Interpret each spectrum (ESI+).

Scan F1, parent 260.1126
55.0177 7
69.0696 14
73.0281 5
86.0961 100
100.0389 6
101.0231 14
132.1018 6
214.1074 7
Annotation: Ion C11H18NO6+, likely [M+H]+ of C11H17NO6; structure open. Likely class: Carboxylic acids and derivatives. Elutes at 3.2 min.
Fragment ions: 55.0177: C3H3O+; 69.0696: C5H9+; 73.0281: C3H5O2+; 86.0961: C5H12N+; 100.0389: C4H6NO2+; 101.0231: C4H5O3+; 132.1018: C6H14NO2+; 214.1074: C10H16NO4+

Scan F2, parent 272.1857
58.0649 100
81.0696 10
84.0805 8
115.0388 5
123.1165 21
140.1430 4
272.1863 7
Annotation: Ion C14H26NO4+, likely [M+H]+ of C14H25NO4; structure open. Likely class: Fatty Acyls. Elutes at 3.3 min.
Fragment ions: 58.0649: C3H8N+; 81.0696: C6H9+; 84.0805: C5H10N+; 115.0388: C5H7O3+; 123.1165: C9H15+; 140.1430: C9H18N+; 272.1863: C14H26NO4+ precursor
Possible structures for C14H25NO4 [M+H]+ (probability): COC(=O)CCC(=O)OC1CC(C)(C)NC(C)(C)C1 0.25; CC1(C)CC(OC(=O)CCCC(=O)O)CC(C)(C)N1 0.23; CC(CC(=O)OC1CC(C)(C)NC(C)(C)C1)C(=O)O 0.04; not listed 0.48

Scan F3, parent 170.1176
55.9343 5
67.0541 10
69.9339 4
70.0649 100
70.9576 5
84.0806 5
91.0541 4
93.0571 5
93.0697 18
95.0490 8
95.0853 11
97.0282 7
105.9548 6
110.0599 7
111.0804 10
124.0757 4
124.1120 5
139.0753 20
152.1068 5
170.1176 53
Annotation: Ion formula C9H16NO2+; adduct and structure open. Elutes at 3.3 min.
Fragment ions: 67.0541: C5H7+; 70.0649: C4H8N+; 84.0806: C5H10N+; 91.0541: C7H7+; 93.0697: C7H9+; 95.0490: C6H7O+; 95.0853: C7H11+; 97.0282: C5H5O2+; 110.0599: C6H8NO+; 111.0804: C7H11O+; 124.0757: C7H10NO+; 124.1120: C8H14N+; 139.0753: C8H11O2+; 152.1068: C9H14NO+; 170.1176: C9H16NO2+ precursor

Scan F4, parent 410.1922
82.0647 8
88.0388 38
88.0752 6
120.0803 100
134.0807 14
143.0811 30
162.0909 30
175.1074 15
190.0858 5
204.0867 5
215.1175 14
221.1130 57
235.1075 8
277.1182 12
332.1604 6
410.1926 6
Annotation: Ion C19H28N3O7+, likely [M+H]+ of C19H27N3O7; structure open. Likely class: Carboxylic acids and derivatives. Elutes at 3.3 min.
Fragment ions: 82.0647: C5H8N+; 88.0388: C3H6NO2+; 88.0752: C4H10NO+; 120.0803: C8H10N+; 134.0807: C5H12NO3+; 143.0811: C6H11N2O2+; 162.0909: C10H12NO+; 175.1074: C7H15N2O3+; 190.0858: C11H12NO2+; 204.0867: C8H14NO5+; 215.1175: C13H15N2O+; 221.1130: C8H17N2O5+; 235.1075: C12H15N2O3+; 277.1182: C14H17N2O4+; 332.1604: C17H22N3O4+; 410.1926: C19H28N3O7+ precursor

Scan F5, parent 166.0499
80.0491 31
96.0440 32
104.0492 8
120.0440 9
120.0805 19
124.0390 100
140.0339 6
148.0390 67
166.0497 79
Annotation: Ion C8H8NO3+, likely [M+H]+ of C8H7NO3; structure open. Likely class: Pyridines and derivatives. Elutes at 3.4 min.
Fragment ions: 80.0491: C5H6N+; 96.0440: C5H6NO+; 104.0492: C7H6N+; 120.0440: C7H6NO+; 124.0390: C6H6NO2+; 140.0339: C6H6NO3+; 148.0390: C8H6NO2+; 166.0497: C8H8NO3+ precursor

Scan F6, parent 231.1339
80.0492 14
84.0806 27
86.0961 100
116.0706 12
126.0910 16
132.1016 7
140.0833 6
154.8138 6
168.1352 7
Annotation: Ion formula C10H19N2O4+; adduct and structure open. Likely class: Carboxylic acids and derivatives. Elutes at 3.4 min.
Fragment ions: 80.0492: C5H6N+; 84.0806: C5H10N+; 86.0961: C5H12N+; 116.0706: C5H10NO2+; 126.0910: C7H12NO+; 132.1016: C6H14NO2+
Possible structures for C10H18N2O4 [M+H]+ (probability): 2-[(2-acetamidoacetyl)amino]-4-methylpentanoic acid, CC(=O)NCC(=O)NC(CC(C)C)C(=O)O 0.30; N,N'-Diacetyl-lysine, CC(=O)NCCCCC(NC(C)=O)C(=O)O 0.10; 2-[[(2S)-2-acetamido-4-methylpentanoyl]amino]acetic acid, CC(=O)NC(CC(C)C)C(=O)NCC(=O)O 0.03; not listed 0.57

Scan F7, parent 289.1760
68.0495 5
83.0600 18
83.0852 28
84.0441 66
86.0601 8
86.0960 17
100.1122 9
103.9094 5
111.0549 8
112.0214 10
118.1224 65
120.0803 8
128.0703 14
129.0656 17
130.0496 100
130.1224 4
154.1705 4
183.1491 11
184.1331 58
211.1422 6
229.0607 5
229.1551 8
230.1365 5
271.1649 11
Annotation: Ion C13H25N2O5+, likely [M+H]+ of C13H24N2O5; structure open. Likely class: Carboxylic acids and derivatives. Elutes at 3.4 min.
Fragment ions: 68.0495: C4H6N+; 83.0600: C4H7N2+; 83.0852: C6H11+; 84.0441: C4H6NO+; 86.0601: C4H8NO+; 86.0960: C5H12N+; 100.1122: C6H14N+; 111.0549: C5H7N2O+; 118.1224: C6H16NO+; 120.0803: C8H10N+; 128.0703: C6H10NO2+; 129.0656: C5H9N2O2+; 130.0496: C5H8NO3+; 130.1224: C7H16NO+; 183.1491: C10H19N2O+; 184.1331: C10H18NO2+; 229.1551: C11H21N2O3+; 271.1649: C13H23N2O4+

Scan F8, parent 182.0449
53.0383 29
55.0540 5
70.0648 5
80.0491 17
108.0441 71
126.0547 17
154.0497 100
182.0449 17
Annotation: Ion C8H8NO4+, likely [M+H]+ of C8H7NO4; structure open. Likely class: Pyridines and derivatives. Elutes at 3.4 min.
Fragment ions: 53.0383: C4H5+; 80.0491: C5H6N+; 108.0441: C6H6NO+; 126.0547: C6H8NO2+; 154.0497: C7H8NO3+; 182.0449: C8H8NO4+ precursor

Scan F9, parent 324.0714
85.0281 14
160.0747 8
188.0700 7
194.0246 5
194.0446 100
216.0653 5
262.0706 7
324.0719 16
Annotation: Ion formula C14H14NO8+; adduct and structure open. Elutes at 3.4 min.
Fragment ions: 85.0281: C4H5O2+; 160.0747: C10H10NO+; 188.0700: C11H10NO2+; 194.0446: C9H8NO4+; 216.0653: C12H10NO3+; 262.0706: C13H12NO5+; 324.0719: C14H14NO8+ precursor

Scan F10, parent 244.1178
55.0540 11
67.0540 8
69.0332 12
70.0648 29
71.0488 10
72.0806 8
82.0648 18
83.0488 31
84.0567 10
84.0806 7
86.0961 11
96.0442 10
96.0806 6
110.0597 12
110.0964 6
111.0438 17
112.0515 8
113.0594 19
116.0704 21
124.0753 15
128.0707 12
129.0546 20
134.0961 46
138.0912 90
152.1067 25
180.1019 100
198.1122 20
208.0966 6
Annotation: Ion C11H18NO5+, likely [M+H]+ of C11H17NO5; structure open. Likely class: Carboxylic acids and derivatives. Elutes at 3.5 min.
Fragment ions: 55.0540: C4H7+; 67.0540: C5H7+; 69.0332: C4H5O+; 70.0648: C4H8N+; 71.0488: C4H7O+; 72.0806: C4H10N+; 82.0648: C5H8N+; 83.0488: C5H7O+; 84.0806: C5H10N+; 86.0961: C5H12N+; 96.0442: C5H6NO+; 96.0806: C6H10N+; 110.0597: C6H8NO+; 110.0964: C7H12N+; 111.0438: C6H7O2+; 113.0594: C6H9O2+; 116.0704: C5H10NO2+; 124.0753: C7H10NO+; 128.0707: C6H10NO2+; 129.0546: C6H9O3+; 134.0961: C9H12N+; 138.0912: C8H12NO+; 152.1067: C9H14NO+; 180.1019: C10H14NO2+; 198.1122: C10H16NO3+; 208.0966: C11H14NO3+

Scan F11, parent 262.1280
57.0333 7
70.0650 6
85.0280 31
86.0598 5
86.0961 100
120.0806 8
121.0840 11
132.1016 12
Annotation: Ion C11H20NO6+, likely [M+H]+ of C11H19NO6; structure open. Likely class: Carboxylic acids and derivatives. Elutes at 3.5 min.
Fragment ions: 57.0333: C3H5O+; 70.0650: C4H8N+; 85.0280: C4H5O2+; 86.0598: C4H8NO+; 86.0961: C5H12N+; 120.0806: C8H10N+; 132.1016: C6H14NO2+
Possible structures for C11H19NO6 [M+H]+ (probability): CC(C)CC(NC(=O)CCC(O)C(=O)O)C(=O)O (in silico) 0.15; not listed 0.85

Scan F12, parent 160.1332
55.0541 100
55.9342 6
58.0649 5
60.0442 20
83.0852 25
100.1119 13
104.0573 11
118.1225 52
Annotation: Ion formula C8H18NO2+; adduct and structure open. Elutes at 3.6 min.
Fragment ions: 55.0541: C4H7+; 58.0649: C3H8N+; 60.0442: C2H6NO+; 83.0852: C6H11+; 100.1119: C6H14N+; 118.1225: C6H16NO+

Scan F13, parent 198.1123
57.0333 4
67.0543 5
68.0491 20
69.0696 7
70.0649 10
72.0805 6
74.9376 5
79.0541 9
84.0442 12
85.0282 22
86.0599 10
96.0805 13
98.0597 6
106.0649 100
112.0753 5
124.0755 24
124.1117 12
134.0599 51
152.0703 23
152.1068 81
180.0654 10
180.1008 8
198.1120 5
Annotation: Ion formula C10H16NO3+; adduct and structure open. Elutes at 3.6 min.
Fragment ions: 57.0333: C3H5O+; 67.0543: C5H7+; 68.0491: C4H6N+; 69.0696: C5H9+; 70.0649: C4H8N+; 72.0805: C4H10N+; 79.0541: C6H7+; 84.0442: C4H6NO+; 85.0282: C4H5O2+; 86.0599: C4H8NO+; 96.0805: C6H10N+; 98.0597: C5H8NO+; 106.0649: C7H8N+; 112.0753: C6H10NO+; 124.0755: C7H10NO+; 124.1117: C8H14N+; 134.0599: C8H8NO+; 152.0703: C8H10NO2+; 152.1068: C9H14NO+; 180.1008: C10H14NO2+; 198.1120: C10H16NO3+ precursor

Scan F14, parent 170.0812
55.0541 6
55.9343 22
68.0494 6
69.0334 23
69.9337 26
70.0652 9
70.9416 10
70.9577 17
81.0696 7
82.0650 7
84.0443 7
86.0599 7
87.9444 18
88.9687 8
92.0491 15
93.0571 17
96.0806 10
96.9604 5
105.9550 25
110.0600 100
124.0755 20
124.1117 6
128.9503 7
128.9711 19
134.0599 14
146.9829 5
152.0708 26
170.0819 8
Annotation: Ion C8H12NO3+, likely [M+H]+ of C8H11NO3; structure open. Elutes at 3.6 min.
Fragment ions: 55.0541: C4H7+; 68.0494: C4H6N+; 69.0334: C4H5O+; 70.0652: C4H8N+; 81.0696: C6H9+; 82.0650: C5H8N+; 84.0443: C4H6NO+; 86.0599: C4H8NO+; 92.0491: C6H6N+; 93.0571: C6H7N+•; 96.0806: C6H10N+; 110.0600: C6H8NO+; 124.0755: C7H10NO+; 134.0599: C8H8NO+; 152.0708: C8H10NO2+; 170.0819: C8H12NO3+ precursor

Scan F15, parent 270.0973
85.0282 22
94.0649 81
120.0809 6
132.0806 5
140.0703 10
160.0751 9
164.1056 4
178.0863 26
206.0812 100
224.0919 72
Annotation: Ion C12H16NO6+, likely [M+H]+ of C12H15NO6; structure open. Likely class: Carboxylic acids and derivatives. Elutes at 3.7 min.
Fragment ions: 85.0282: C4H5O2+; 94.0649: C6H8N+; 120.0809: C8H10N+; 132.0806: C9H10N+; 140.0703: C7H10NO2+; 160.0751: C10H10NO+; 164.1056: C10H14NO+; 178.0863: C10H12NO2+; 206.0812: C11H12NO3+; 224.0919: C11H14NO4+

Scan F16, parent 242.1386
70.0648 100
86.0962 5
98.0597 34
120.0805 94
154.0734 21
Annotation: Ion formula C12H20NO4+; adduct and structure open. Elutes at 3.8 min.
Fragment ions: 70.0648: C4H8N+; 86.0962: C5H12N+; 98.0597: C5H8NO+; 120.0805: C8H10N+

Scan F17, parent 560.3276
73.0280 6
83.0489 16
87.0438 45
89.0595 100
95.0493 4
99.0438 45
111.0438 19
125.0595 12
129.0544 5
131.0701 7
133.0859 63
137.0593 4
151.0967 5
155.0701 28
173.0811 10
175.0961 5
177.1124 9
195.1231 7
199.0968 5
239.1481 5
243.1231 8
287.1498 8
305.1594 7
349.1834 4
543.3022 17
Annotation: Ion C24H50NO13+, likely [M+NH4]+ of C24H46O13; structure open. Elutes at 3.9 min.
Fragment ions: 73.0280: C3H5O2+; 83.0489: C5H7O+; 87.0438: C4H7O2+; 89.0595: C4H9O2+; 95.0493: C6H7O+; 99.0438: C5H7O2+; 111.0438: C6H7O2+; 125.0595: C7H9O2+; 129.0544: C6H9O3+; 131.0701: C6H11O3+; 133.0859: C6H13O3+; 137.0593: C8H9O2+; 151.0967: C6H15O4+; 155.0701: C8H11O3+; 173.0811: C8H13O4+; 175.0961: C8H15O4+; 177.1124: C8H17O4+; 195.1231: C8H19O5+; 199.0968: C10H15O4+; 239.1481: C10H23O6+; 243.1231: C12H19O5+; 305.1594: C14H25O7+

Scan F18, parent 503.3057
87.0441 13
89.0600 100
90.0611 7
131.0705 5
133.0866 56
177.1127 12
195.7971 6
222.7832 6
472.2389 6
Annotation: Putatively undecaethylene glycol (C22H46O12, [M+H]+): C(COCCOCCOCCOCCOCCOCCOCCOCCO)OCCOCCO. Class: Organic oxygen compounds / Organooxygen compounds. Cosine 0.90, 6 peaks. Elutes at 4.0 min.
Fragment ions: 87.0441: C4H7O2+; 89.0600: C4H9O2+; 131.0705: C6H11O3+; 133.0866: C6H13O3+; 177.1127: C8H17O4+

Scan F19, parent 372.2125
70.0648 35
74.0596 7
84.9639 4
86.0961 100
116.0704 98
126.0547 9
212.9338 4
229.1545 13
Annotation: Ion C17H30N3O6+, likely [M+H]+ of C17H29N3O6; structure open. Likely class: Carboxylic acids and derivatives. Elutes at 4.0 min.
Fragment ions: 70.0648: C4H8N+; 74.0596: C3H8NO+; 86.0961: C5H12N+; 116.0704: C5H10NO2+; 126.0547: C6H8NO2+; 229.1545: C11H21N2O3+

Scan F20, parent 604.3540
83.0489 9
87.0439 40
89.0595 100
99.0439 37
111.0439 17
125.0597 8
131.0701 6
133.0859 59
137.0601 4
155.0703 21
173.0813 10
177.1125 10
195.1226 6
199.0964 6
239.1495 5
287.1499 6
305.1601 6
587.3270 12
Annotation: Ion C26H54NO14+, likely [M+NH4]+ of C26H50O14; structure open. Elutes at 4.1 min.
Fragment ions: 83.0489: C5H7O+; 87.0439: C4H7O2+; 89.0595: C4H9O2+; 99.0439: C5H7O2+; 111.0439: C6H7O2+; 125.0597: C7H9O2+; 131.0701: C6H11O3+; 133.0859: C6H13O3+; 137.0601: C8H9O2+; 155.0703: C8H11O3+; 173.0813: C8H13O4+; 177.1125: C8H17O4+; 195.1226: C8H19O5+; 199.0964: C10H15O4+; 587.3270: C26H51O14+

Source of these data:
Organism: Amycolatopsis japonicum
Mass spectrometer: Orbitrap ID-X
Preparation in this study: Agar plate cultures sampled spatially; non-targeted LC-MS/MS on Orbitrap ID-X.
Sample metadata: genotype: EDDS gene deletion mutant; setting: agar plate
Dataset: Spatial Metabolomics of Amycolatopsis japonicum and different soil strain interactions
